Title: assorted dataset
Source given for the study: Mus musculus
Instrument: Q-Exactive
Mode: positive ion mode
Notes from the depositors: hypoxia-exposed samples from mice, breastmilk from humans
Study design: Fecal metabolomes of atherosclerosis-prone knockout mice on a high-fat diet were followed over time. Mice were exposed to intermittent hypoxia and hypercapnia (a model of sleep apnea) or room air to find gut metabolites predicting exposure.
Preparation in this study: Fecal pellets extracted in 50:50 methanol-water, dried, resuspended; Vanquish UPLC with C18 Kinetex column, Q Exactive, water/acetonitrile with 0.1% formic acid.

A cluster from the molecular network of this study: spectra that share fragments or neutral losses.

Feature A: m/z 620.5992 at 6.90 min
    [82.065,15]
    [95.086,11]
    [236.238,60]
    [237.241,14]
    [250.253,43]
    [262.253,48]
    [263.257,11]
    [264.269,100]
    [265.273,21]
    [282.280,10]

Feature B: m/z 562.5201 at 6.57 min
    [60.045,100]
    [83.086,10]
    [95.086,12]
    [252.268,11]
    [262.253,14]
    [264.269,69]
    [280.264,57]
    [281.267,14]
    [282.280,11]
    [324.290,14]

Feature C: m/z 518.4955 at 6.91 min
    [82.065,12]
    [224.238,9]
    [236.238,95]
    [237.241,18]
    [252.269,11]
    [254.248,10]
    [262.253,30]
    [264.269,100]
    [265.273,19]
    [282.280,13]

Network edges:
A - C: 102.104 (+C6H14O)
B - C: 44.025 (+C2H4O)

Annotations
C: Level 3: Cer 34:2;O2 | C34H65NO3 | [M+H-H2O]+. Sum composition; the individual chains are not resolved.
A: Lipid: Cer 40:2;O2 (C40H77NO3, [M+H]+).
B: Head-group and chain ions give ceramide: Cer 18:1;O2/18:2, C36H67NO3, [M+H]+. Double-bond positions are not determined.
